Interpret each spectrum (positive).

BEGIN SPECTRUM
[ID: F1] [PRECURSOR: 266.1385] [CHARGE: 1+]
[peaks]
  132.0821: 100 C9H10N+
  178.0880: 96 C10H12NO2+ (C4H8O2 lost)
  205.0988: 14
  105.0716: 12
  133.0840: 11
  179.0906: 10
  117.0607: 7
  130.0658: 6 C9H8N+
  103.0581: 5
  150.0920: 5 C9H12NO+
  247.1096: 5
  220.1357: 5 C13H18NO2+ (CH2O2 lost)
  177.0999: 4
END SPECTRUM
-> Ion formula C14H20NO4+; adduct and structure open. Likely class: Carboxylic acids and derivatives. tR 2.9 min.

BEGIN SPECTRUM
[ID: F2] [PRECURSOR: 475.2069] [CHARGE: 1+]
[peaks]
  148.0060: 100 C4H6NO3S+
  291.1207: 28
  416.1350: 24 C16H27NNaO8S+ (C3H9N lost)
  475.2090: 14 C19H36N2NaO8S+ (precursor)
  206.1165: 12 C10H17NNaO2+
  314.1039: 11 C12H21NNaO5S+
  346.1308: 8
  290.1376: 7
  417.1309: 6 C15H26N2NaO8S+ (C4H10 lost)
  150.0026: 5
  144.1022: 4 C7H14NO2+
  292.1258: 4
END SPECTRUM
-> C19H36N2NaO8S+; most likely C19H36N2O8S as [M+Na]+. No structure assigned. Likely class: Fatty Acyls. tR 2.9 min.
Structure candidates for C19H36N2O8S [M+Na]+, most likely first: 0.20 C[N+](C)(C)CC(CC(=O)[O-])OC(=O)CCCCCCCCC(=O)NCCS(=O)(=O)O (in silico); 0.80 something else

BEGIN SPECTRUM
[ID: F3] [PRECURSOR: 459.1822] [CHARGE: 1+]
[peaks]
  316.1562: 100
  126.0224: 58 C2H8NO3S+
  288.1621: 33 C14H26NO3S+
  334.1630: 18
  317.1596: 17
  163.1520: 15
  180.1779: 14
  252.1966: 10 C15H26NO2+
  306.1747: 10 C14H28NO4S+
  209.1548: 9 C13H21O2+
  181.1638: 7
  289.1659: 7
  226.1809: 7 C13H24NO2+
  270.2033: 6
  318.1562: 5
  173.1356: 4 C10H21S+
END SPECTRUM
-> C17H35N2O8S2+; most likely C17H34N2O8S2 as [M+H]+. No structure assigned. tR 3.2 min.
Structure candidates for C17H34N2O8S2 [M+H]+, most likely first: 0.20 O=C(CCCCCCCCCCCC(=O)NCCS(=O)(=O)O)NCCS(=O)(=O)O (in silico); 0.80 something else

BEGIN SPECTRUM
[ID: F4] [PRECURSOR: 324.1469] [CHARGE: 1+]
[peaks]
  126.0230: 100 C2H8NO3S+
  278.1409: 47 C12H24NO4S+ (CH2O2 lost)
  153.1289: 32 C10H17O+
  107.0871: 19 C8H11+
  135.1192: 16
  108.0145: 15
  163.1116: 10 C11H15O+
  95.0894: 10
  121.1037: 10
  279.1505: 9
  109.1052: 8
  194.0514: 8
  288.1234: 8
  145.1041: 7 C8H17S+
  260.1373: 7
  224.1610: 6
  111.0831: 5
  113.0576: 5
  125.1019: 5
  128.0148: 5
  192.0814: 5
  154.1360: 5
  222.0783: 4
  133.1053: 4 C7H17S+
  242.1774: 4 C13H24NO3+ (H2O3S lost)
END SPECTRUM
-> C13H26NO6S+; most likely C13H25NO6S as [M+H]+. No structure assigned. Likely class: Fatty Acyls. tR 3.3 min.
Structure candidates for C13H25NO6S [M+H]+, most likely first: 0.18 O=C(O)CCCCCCCCCC(=O)NCCS(=O)(=O)O (in silico); 0.82 something else

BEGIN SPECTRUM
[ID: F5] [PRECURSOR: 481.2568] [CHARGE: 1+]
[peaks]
  356.2413: 100
  481.2557: 64 C21H41N2O8S+ (precursor)
  231.1595: 51 C12H23O4+
  126.0236: 48 C2H8NO3S+
  302.1418: 27 C14H24NO4S+
  149.1335: 23 C11H17+
  167.1444: 21 C11H19O+
  269.1736: 21
  357.2457: 19
  144.1033: 16 C7H14NO2+
  355.2607: 14 C19H35N2O4+
  320.1534: 13 C14H26NO5S+
  315.1817: 12 C16H27O6+
  297.1689: 8
  212.1648: 7 C12H22NO2+
  213.1490: 7 C12H21O3+
  232.1630: 6
  195.1380: 6 C12H19O2+
END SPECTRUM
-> C21H41N2O8S+; most likely C21H40N2O8S as [M+H]+. No structure assigned. Likely class: Fatty Acyls. tR 3.5 min.
Structure candidates for C21H40N2O8S [M+H]+, most likely first: 0.22 C[N+](C)(C)CC(CC(=O)[O-])OC(=O)CCCCCCCCCCC(=O)NCCS(=O)(=O)O (in silico); 0.78 something else

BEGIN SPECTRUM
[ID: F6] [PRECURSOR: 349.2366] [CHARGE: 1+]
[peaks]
  253.1951: 100 C19H25+ (C2H8O4 lost)
  271.2059: 71 C19H27O+ (C2H6O3 lost)
  161.0979: 39 C11H13O+
  149.1353: 39
  159.1176: 36 C12H15+
  331.2265: 36 C21H31O3+ (H2O lost)
  147.1185: 26 C11H15+
  157.1032: 25
  283.2073: 25 C20H27O+ (CH6O3 lost)
  175.1132: 24 C12H15O+
  145.1036: 22
  254.1976: 22
  295.2057: 21 C21H27O+ (3 H2O lost)
  313.2175: 19 C21H29O2+ (2 H2O lost)
  105.0743: 19
  187.1122: 18 C13H15O+
  133.1039: 18
  177.1286: 17 C12H17O+
  171.1186: 17 C13H15+
  163.1126: 17 C11H15O+
  173.0971: 17 C12H13O+
  107.0889: 15
  189.1285: 15 C13H17O+
  205.1248: 13
  271.0603: 13
  135.1201: 13
  197.1324: 13
  185.1321: 13 C14H17+
END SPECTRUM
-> C21H33O4+; most likely C21H32O4 as [M+H]+. No structure assigned. Likely class: Steroids and steroid derivatives. tR 3.6 min.
Structure candidates for C21H32O4 [M+H]+, most likely first: 0.44 CC(=O)C1(O)CCC2C3CCC4CC(O)CCC4(C)C3C(=O)CC21C; 0.30 Alfadolone, CC12CC(=O)C3C(CCC4CC(O)CCC43C)C1CCC2C(=O)CO; 0.06 CC(=O)C1(O)CCC2C3CC(=O)C4CC(O)CCC4(C)C3CCC21C; 0.20 something else

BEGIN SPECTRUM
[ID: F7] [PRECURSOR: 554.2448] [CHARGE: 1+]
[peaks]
  554.2442: 100 C26H30F2N9O3+ (precursor)
  536.2342: 12 C26H28F2N9O2+ (H2O lost)
  537.2383: 4
  518.2206: 3
  500.2132: 2 C26H24F2N9+ (3 H2O lost)
  538.2303: 1
  519.2260: 1
  536.1131: 1
END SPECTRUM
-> C26H30F2N9O3+ fits the precursor and fragments; [M+H]+ of C26H29F2N9O3. Structure not assigned. tR 3.7 min.

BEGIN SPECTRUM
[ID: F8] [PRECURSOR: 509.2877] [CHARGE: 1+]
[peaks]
  384.2724: 100
  509.2873: 76 C23H45N2O8S+ (precursor)
  126.0237: 45
  259.1897: 42 C14H27O4+
  385.2757: 23
  330.1735: 23 C16H28NO4S+
  144.1036: 19 C7H14NO2+
  383.2891: 18 C21H39N2O4+
  177.1646: 17 C13H21+
  297.2068: 16 C17H29O4+
  195.1754: 15 C13H23O+
  240.1969: 10 C14H26NO2+
  348.1843: 9 C16H30NO5S+
  260.1958: 8
  241.1825: 8 C14H25O3+
  162.1143: 8 C7H16NO3+
  325.2018: 7 C18H29O5+
  187.1502: 6 C14H19+
  223.1687: 6 C14H23O2+
  331.1750: 5
  121.1015: 5 C9H13+
END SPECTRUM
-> C23H45N2O8S+; most likely C23H44N2O8S as [M+H]+. No structure assigned. Likely class: Fatty Acyls. tR 3.9 min.
Structure candidates for C23H44N2O8S [M+H]+, most likely first: 0.22 C[N+](C)(C)CC(CC(=O)[O-])OC(=O)CCCCCCCCCCCCC(=O)NCCS(=O)(=O)O (in silico); 0.78 something else

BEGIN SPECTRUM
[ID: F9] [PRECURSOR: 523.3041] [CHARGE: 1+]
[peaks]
  398.2878: 100
  523.3040: 88 C24H47N2O8S+ (precursor)
  273.2034: 47
  126.0236: 44 C2H8NO3S+
  399.2928: 25
  397.3014: 22
  344.1883: 22 C17H30NO4S+
  144.1032: 17 C7H14NO2+
  191.1797: 17 C14H23+
  209.1919: 16 C14H25O+
  311.2238: 15 C18H31O4+
  148.0067: 12 C4H6NO3S+
  362.1947: 10
  254.2117: 10 C15H28NO2+
  339.2194: 9
  462.2653: 9
  255.2000: 8
  345.1938: 7
  484.2523: 7
  145.1038: 7
  337.2527: 7 C16H37N2O3S+
  237.1732: 6
  274.2143: 6
  339.2598: 5
  400.2768: 5
  109.1050: 5
  201.1652: 5 C15H21+
  135.1176: 4 C10H15+
END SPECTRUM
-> C24H47N2O8S+; most likely C24H46N2O8S as [M+H]+. No structure assigned. tR 4.1 min.
Structure candidates for C24H46N2O8S [M+H]+, most likely first: 0.22 C[N+](C)(C)CC(CC(=O)[O-])OC(=O)CCCCCCCCCCCCCC(=O)NCCS(=O)(=O)O (in silico); 0.78 something else

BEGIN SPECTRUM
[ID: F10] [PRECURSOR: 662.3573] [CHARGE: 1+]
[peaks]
  464.2821: 100
  465.2857: 30
  339.2669: 24 C24H35O+
  466.2823: 7
  126.0228: 7 C2H8NO3S+
  321.2586: 6 C24H33+
  208.0655: 6 C7H14NO4S+
  229.1595: 5 C16H21O+
  340.2733: 4
  215.1793: 4 C16H23+
  482.2939: 4 C26H44NO5S+
END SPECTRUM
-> C32H56NO11S+; most likely C32H55NO11S as [M+H]+. No structure assigned. Likely class: Steroids and steroid derivatives. tR 4.4 min.
Structure candidates for C32H55NO11S [M+H]+, most likely first: 0.18 CC(CCC(=O)NCCS(=O)(=O)O)C1CCC2C3C(O)CC4CC(OC5OC(CO)C(O)C(O)C5O)CCC4(C)C3CCC12C (in silico); 0.03 CC(CCC(=O)NCCS(=O)(=O)O)C1CCC2C3C(OC4OC(CO)C(O)C(O)C4O)CC4CC(O)CCC4(C)C3CCC12C (in silico); 0.03 CC(CCC(=O)NCCS(=O)(=O)O)C1CCC2C3CCC4CC(OC5OC(CO)C(O)C(O)C5O)CCC4(C)C3CC(O)C12C (in silico); 0.76 something else

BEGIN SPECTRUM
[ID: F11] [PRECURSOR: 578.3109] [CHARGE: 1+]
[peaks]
  524.2794: 100
  542.2911: 50
  148.0058: 49 C4H6NO3S+
  525.2820: 33
  560.2996: 23 C29H47NNaO6S+ (H2O lost)
  543.2928: 17
  578.3106: 16 C29H49NNaO7S+ (precursor)
  561.3040: 8
  526.2834: 8
  377.2801: 7 C25H38NaO+
  398.2816: 5
  544.2973: 5
  349.2866: 5
  538.2545: 5
  267.2104: 5
  399.2725: 4
END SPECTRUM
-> Level 3: related to the [M+Na]+ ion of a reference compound, CC(CCC(O)C(C)C(=O)NCCS(=O)(=O)O)C1CCC2C3C(O)CC4CC(O)CCC4(C)C3CC(O)C12C, with -H2O (-18.0106 Da). That gives C29H49NNaO7S+. The scaffold is a hypothesis. tR 4.8 min.

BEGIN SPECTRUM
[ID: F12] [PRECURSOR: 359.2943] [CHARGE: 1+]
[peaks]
  341.2842: 100 C24H37O+ (H2O lost)
  213.1651: 37 C16H21+
  215.1806: 28 C16H23+
  145.0993: 28
  241.1965: 26 C18H25+
  299.2197: 22
  199.1544: 22
  159.1170: 21 C12H15+
  109.1052: 20
  255.2148: 20
  175.1485: 18 C13H19+
  161.1336: 17 C12H17+
  173.1339: 17 C13H17+
  119.0884: 16
  254.1997: 16
  135.1163: 16 C10H15+
  147.1169: 15 C11H15+
  157.1012: 15 C12H13+
  342.2828: 14
  227.1788: 13 C17H23+
  107.0909: 13
  105.0702: 13 C8H9+
  133.1042: 13
  149.1348: 11
  229.1944: 10 C17H25+
  185.1357: 10
  187.1481: 9 C14H19+
  357.2844: 9
END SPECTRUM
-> Ion formula C24H39O2+; adduct and structure open. Likely class: Steroids and steroid derivatives. tR 5.1 min.

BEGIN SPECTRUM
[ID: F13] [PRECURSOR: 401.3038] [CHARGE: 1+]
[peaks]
  383.2929: 100 C26H39O2+ (H2O lost)
  239.1807: 58 C18H23+
  185.1347: 48
  365.2840: 45 C26H37O+ (2 H2O lost)
  145.1033: 45
  183.1185: 44 C14H15+
  195.1185: 36 C15H15+
  225.1664: 36 C17H21+
  213.1651: 34 C16H21+
  159.1164: 34 C12H15+
  347.2714: 31
  187.1468: 30
  197.1370: 30
  265.1960: 29
  211.1483: 29 C16H19+
  169.1036: 28
  199.1505: 28
  173.1326: 27 C13H17+
  147.1193: 26
  227.1806: 25 C17H23+
  121.0999: 24
  119.0863: 22 C9H11+
  157.1021: 22 C12H13+
  161.1343: 21 C12H17+
  198.1389: 20
  201.1633: 20 C15H21+
  254.2070: 20
  133.1030: 19 C10H13+
END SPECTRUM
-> Ion formula C26H41O3+; adduct and structure open. Likely class: Steroids and steroid derivatives. tR 5.4 min.

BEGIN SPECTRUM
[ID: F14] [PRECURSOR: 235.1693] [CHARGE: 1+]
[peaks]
  135.0455: 100 C8H7O2+
  123.0462: 14
  136.0475: 12
  179.1072: 7 C11H15O2+ (C4H8 lost)
  131.0460: 6
  105.0337: 6 C7H5O+
  161.0989: 4
  107.0521: 4
END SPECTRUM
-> C15H23O2+; most likely C15H22O2 as [M+H]+. No structure assigned. tR 6.9 min.

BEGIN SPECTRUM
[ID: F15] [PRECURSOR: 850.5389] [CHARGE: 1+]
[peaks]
  667.4673: 100
  146.9831: 79 C2H5NaO4P+
  668.4703: 45
  791.4630: 43 C45H69NaO8P+ (C3H9N lost)
  850.5364: 38 C48H78NNaO8P+ (precursor)
  184.0738: 34
  792.4652: 20
  782.5655: 16
  669.4799: 15
  645.4857: 12
  723.4916: 8
  783.5703: 8
  599.4943: 7
  646.4858: 7
  793.4649: 6
  164.9948: 6
  600.5032: 4
  664.4937: 4
END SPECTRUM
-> C48H78NNaO8P+; most likely C48H78NO8P as [M+Na]+. No structure assigned. Likely class: Glycerophospholipids. tR 8.4 min.

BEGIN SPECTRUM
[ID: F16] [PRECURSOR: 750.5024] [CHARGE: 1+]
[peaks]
  184.0747: 100
  146.9843: 85 C4H4O4P+
  567.4365: 40
  691.4305: 24 C37H65NaO8P+ (C3H9N lost)
  545.4489: 20
  750.5064: 19 C40H74NNaO8P+ (precursor)
  568.4463: 16 C31H64NNaO4P+
  570.5235: 14
  694.5124: 9 C38H74NNaO6P+ (C2O2 lost)
  692.4274: 6 C36H64NNaO8P+ (C4H10 lost)
  546.4446: 6
  528.4747: 4
  185.0717: 4
  571.5143: 4 C38H67O3+
END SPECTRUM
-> Ion formula C40H74NNaO8P+; adduct and structure open. Likely class: Glycerophospholipids. tR 8.4 min.

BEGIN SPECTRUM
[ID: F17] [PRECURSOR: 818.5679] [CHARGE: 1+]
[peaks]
  184.0742: 100
  645.4685: 11
  806.5684: 10
  802.5314: 10
  769.4775: 9
  146.9829: 7 C2H5NaO4P+
  803.5446: 7
  646.4880: 6
  185.0779: 6
  770.4781: 5
  807.5657: 5
  743.4625: 4
  744.4642: 4
END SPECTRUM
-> Ion formula C45H82NNaO8P+; adduct and structure open. Likely class: Glycerophospholipids. This ion alone may not settle the call. tR 9.1 min.

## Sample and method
Source given for the study: animalia
Mass spectrometer: maXis
Preparation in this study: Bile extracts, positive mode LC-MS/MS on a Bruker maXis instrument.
Method: positive mode LC-MS/MS, maXis
Material: bile
Title: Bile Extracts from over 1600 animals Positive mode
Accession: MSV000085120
